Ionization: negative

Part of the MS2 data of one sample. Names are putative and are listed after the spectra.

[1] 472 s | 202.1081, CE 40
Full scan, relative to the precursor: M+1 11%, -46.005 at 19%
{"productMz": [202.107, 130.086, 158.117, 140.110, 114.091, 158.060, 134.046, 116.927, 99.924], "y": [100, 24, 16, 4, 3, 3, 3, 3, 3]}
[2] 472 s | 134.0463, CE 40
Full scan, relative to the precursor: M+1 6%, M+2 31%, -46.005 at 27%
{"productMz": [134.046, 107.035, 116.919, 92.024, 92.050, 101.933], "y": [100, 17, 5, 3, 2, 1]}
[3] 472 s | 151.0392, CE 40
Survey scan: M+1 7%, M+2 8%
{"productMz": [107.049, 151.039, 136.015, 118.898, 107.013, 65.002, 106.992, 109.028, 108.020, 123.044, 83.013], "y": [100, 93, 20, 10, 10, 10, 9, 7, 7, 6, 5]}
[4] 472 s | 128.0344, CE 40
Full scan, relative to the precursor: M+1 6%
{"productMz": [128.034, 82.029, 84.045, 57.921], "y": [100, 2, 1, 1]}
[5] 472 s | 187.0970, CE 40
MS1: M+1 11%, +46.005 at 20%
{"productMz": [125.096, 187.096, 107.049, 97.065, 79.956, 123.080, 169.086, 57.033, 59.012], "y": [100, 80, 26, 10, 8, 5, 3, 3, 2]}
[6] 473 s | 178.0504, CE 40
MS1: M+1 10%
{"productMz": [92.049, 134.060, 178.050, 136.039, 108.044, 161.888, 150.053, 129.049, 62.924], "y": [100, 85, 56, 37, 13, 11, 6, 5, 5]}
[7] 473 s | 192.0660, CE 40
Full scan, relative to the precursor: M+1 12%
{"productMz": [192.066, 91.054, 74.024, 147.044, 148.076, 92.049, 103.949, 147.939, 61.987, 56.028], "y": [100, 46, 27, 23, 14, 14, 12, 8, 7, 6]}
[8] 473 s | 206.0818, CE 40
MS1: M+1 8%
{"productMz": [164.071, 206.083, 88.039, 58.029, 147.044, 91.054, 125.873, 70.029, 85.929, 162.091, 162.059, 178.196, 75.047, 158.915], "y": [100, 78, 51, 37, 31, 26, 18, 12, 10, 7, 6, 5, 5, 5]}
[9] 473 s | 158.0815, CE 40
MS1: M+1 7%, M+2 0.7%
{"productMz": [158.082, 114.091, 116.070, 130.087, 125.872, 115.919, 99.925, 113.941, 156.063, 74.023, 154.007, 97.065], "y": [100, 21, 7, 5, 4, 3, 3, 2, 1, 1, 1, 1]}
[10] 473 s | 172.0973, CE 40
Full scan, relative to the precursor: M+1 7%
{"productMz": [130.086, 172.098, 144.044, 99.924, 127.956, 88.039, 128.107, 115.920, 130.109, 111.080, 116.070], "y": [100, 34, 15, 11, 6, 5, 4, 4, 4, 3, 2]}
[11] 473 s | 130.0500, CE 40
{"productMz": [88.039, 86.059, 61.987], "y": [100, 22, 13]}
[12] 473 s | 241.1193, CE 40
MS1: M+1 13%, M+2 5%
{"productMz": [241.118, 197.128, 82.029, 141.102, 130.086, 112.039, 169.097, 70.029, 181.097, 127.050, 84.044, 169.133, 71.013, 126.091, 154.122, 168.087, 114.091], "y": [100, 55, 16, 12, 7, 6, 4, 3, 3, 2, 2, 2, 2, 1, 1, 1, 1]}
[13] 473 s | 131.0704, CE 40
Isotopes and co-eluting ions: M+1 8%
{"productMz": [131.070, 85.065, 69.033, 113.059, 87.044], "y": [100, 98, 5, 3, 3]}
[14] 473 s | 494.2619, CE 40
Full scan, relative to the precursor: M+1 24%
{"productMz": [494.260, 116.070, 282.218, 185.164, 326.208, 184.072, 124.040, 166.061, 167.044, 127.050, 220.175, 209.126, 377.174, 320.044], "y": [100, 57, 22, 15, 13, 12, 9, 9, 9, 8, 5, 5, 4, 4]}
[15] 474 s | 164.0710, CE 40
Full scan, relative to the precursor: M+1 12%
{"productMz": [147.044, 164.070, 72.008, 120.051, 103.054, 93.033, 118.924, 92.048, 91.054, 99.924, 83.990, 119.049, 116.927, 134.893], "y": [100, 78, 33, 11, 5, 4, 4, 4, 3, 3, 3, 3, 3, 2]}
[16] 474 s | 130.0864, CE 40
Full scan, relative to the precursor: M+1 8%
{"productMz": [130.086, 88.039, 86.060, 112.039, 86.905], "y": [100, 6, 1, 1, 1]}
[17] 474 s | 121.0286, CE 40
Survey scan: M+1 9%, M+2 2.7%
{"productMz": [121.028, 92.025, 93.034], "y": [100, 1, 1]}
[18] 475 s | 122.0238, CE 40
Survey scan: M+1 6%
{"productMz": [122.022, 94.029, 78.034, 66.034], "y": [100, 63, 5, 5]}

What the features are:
1 (202.1081): The ion is C9H16NO4-. Class: Carboxylic acids and derivatives.
Annotated peaks: 202.107 precursor; 158.117 C8H16NO2- loss of CO2; 130.086 C6H12NO2- loss of C3H4O2; 114.091 C6H12NO- loss of C3H4O3
2 (134.0463): The ion is C5H4N5-.
Annotated peaks: 134.046 precursor; 107.035 C4H3N4- loss of HCN; 92.024 C4H2N3- loss of CH2N2
3 (151.0392): The ion is C8H7O3-. Possibly formed in the source.
Annotated peaks: 151.039 precursor; 123.044 C7H7O2- loss of CO; 109.028 C6H5O2- loss of C2H2O; 107.049 C7H7O- loss of CO2; 83.013 C4H3O2- loss of C4H4O; 65.002 C4HO- loss of C4H6O2
4 (128.0344): The ion is C5H6NO3-.
Annotated peaks: 128.034 precursor; 84.045 C4H6NO- loss of CO2; 82.029 C4H4NO- loss of CH2O2
5 (187.0970): Level 3: C9H16O4 | [M-H]- | Azelaic acid or isomer | O=C(O)CCCCCCCC(=O)O Shorthand FA 9:1;O2. Compound class: Fatty Acyls.
Annotated peaks: 187.096 precursor; 169.086 C9H13O3- loss of H2O; 125.096 C8H13O- loss of CH2O3; 123.080 C8H11O- loss of CH2O2 + H2O; 97.065 C6H9O- loss of C3H6O3; 57.033 C3H5O-
6 (178.0504): Likely formula C9H9NO3 ([M-H]-, ion C9H8NO3-).
Structure candidates for C9H9NO3 [M-H]-, most likely first: N-Acetylanthranilic acid, CC(=O)Nc1ccccc1C(=O)O, p=0.28; 4-Acetamidobenzoic acid, CC(=O)Nc1ccc(C(=O)O)cc1, p=0.19; other, p=0.53
Annotated peaks: 178.050 precursor; 136.039 C7H6NO2- loss of C2H2O; 134.060 C8H8NO- loss of CO2; 108.044 C6H6NO- loss of C3H2O2; 92.049 C6H6N- loss of C3H2O3
7 (192.0660): The ion is C10H10NO3-.
Annotated peaks: 192.066 precursor; 148.076 C9H10NO- loss of CO2; 147.044 C9H7O2- loss of CH3NO; 92.049 C6H6N-; 91.054 C7H7-; 74.024 C2H4NO2-
8 (206.0818): Level 3: C11H13NO3 | [M-H]- | N-acetylphenylalanine or isomer | CC(=O)NC(Cc1ccccc1)C(=O)O. Compound class: Organic acids and derivatives > Carboxylic acids and derivatives.
Annotated peaks: 164.071 C9H10NO2- loss of C2H2O; 162.091 C10H12NO- loss of CO2; 147.044 C9H7O2- loss of C2H5NO; 91.054 C7H7-; 70.029 C3H4NO-; 58.029 C2H4NO-
9 (158.0815): The ion is C7H12NO3-. Class: Carboxylic acids and derivatives.
Annotated peaks: 158.082 precursor; 130.087 C6H12NO2- loss of CO; 116.070 C5H10NO2- loss of C2H2O; 114.091 C6H12NO- loss of CO2; 97.065 C6H9O- loss of CH3NO2; 74.023 C2H4NO2- loss of C5H8O
10 (172.0973): Likely formula C8H15NO3 ([M-H]-, ion C8H14NO3-). Class: Carboxylic acids and derivatives.
Structure candidates for C8H15NO3 [M-H]-, most likely first: N-acetyl-l-leucine, CC(=O)NC(CC(C)C)C(=O)O, p=0.38; N-Acetyl-allo-isoleucine, CCC(C)C(NC(C)=O)C(=O)O, p=0.06; N-acetyl-d-norleucine, CCCCC(NC(C)=O)C(=O)O, p=0.04; other, p=0.52
Annotated peaks: 172.098 precursor; 130.086 C6H12NO2- loss of C2H2O; 128.107 C7H14NO- loss of CO2; 88.039 C3H6NO2- loss of C5H8O
11 (130.0500): The ion is C5H8NO3-. Class: Carboxylic acids and derivatives.
Annotated peaks: 88.039 C3H6NO2- loss of C2H2O; 86.059 C4H8NO- loss of CO2
12 (241.1193): Likely formula C11H18N2O4 ([M-H]-, ion C11H17N2O4-). Class: Carboxylic acids and derivatives.
Structure candidates for C11H18N2O4 [M-H]-, most likely first: Pyroglutamylleucine, CC(C)CC(NC(=O)C1CCC(=O)N1)C(=O)O, p=0.41; PyroglutamylIsoleucine, CCC(C)C(NC(=O)C1CCC(=O)N1)C(=O)O, p=0.28; 2-[(5-oxopyrrolidine-2-carbonyl)amino]hexanoic acid, CCCCC(NC(=O)C1CCC(=O)N1)C(=O)O, p=0.05; other, p=0.26
Annotated peaks: 241.118 precursor; 197.128 C10H17N2O2- loss of CO2; 181.097 C9H13N2O2- loss of C2H4O2; 169.097 C8H13N2O2- loss of C3H4O2; 141.102 C7H13N2O-; 130.086 C6H12NO2-; 127.050 C5H7N2O2-; 112.039 C5H6NO2-; 82.029 C4H4NO-; 70.029 C3H4NO-
13 (131.0704): The ion is C6H11O3-. Class: Fatty Acyls.
Annotated peaks: 131.070 precursor; 85.065 C5H9O- loss of CH2O2; 69.033 C4H5O- loss of C2H6O2
14 (494.2619): Likely formula C23H37N5O7 ([M-H]-, ion C23H36N5O7-). Class: Polypeptides.
Annotated peaks: 494.260 precursor; 220.175 C8H22N5O2-; 185.164 C10H21N2O-; 167.044 C7H7N2O3-; 166.061 C7H8N3O2-; 127.050 C5H7N2O2-; 124.040 C6H6NO2-; 116.070 C5H10NO2-
15 (164.0710): The ion is C9H10NO2-. Class: Carboxylic acids and derivatives. Possibly formed in the source.
Annotated peaks: 164.070 precursor; 147.044 C9H7O2- loss of NH3; 103.054 C8H7- loss of CH3NO2; 93.033 C6H5O- loss of C3H5NO; 72.008 C2H2NO2- loss of C7H8
16 (130.0864): The ion is C6H12NO2-. Class: Carboxylic acids and derivatives.
Annotated peaks: 130.086 precursor; 88.039 C3H6NO2- loss of C3H6; 86.060 C4H8NO- loss of C2H4O
17 (121.0286): Likely formula C7H6O2 ([M-H]-, ion C7H5O2-). Class: Organooxygen compounds.
Structure candidates for C7H6O2 [M-H]-, most likely first: 4-hydroxybenzaldehyde, O=Cc1ccc(O)cc1, p=0.30; 3-Hydroxybenzaldehyde, O=Cc1cccc(O)c1, p=0.21; 3-(hydroxymethylidene)cyclopenta-1,4-diene-1-carbaldehyde, O=CC1=CC(=CO)C=C1, p=0.18; other, p=0.31
Annotated peaks: 121.028 precursor; 93.034 C6H5O- loss of CO
18 (122.0238): Likely formula C6H5NO2 ([M-H]-, ion C6H4NO2-).
Structure candidates for C6H5NO2 [M-H]-, most likely first: Isonicotinic acid, O=C(O)c1ccncc1, p=0.24; nicotinic acid, O=C(O)c1cccnc1, p=0.10; 1,4-dihydrofuro[3,4-b]pyrrol-6-one, O=C1OCc2cc[nH]c21, p=0.10; 2-hydroxy-4-iminocyclohexa-2,5-dien-1-one, N=C1C=CC(=O)C(O)=C1, p=0.06; 1H-pyrrole-2,5-dicarbaldehyde, O=Cc1ccc(C=O)[nH]1, p=0.05; other, p=0.45
Annotated peaks: 94.029 C5H4NO- loss of CO; 78.034 C5H4N- loss of CO2; 66.034 C4H4N- loss of C2O2
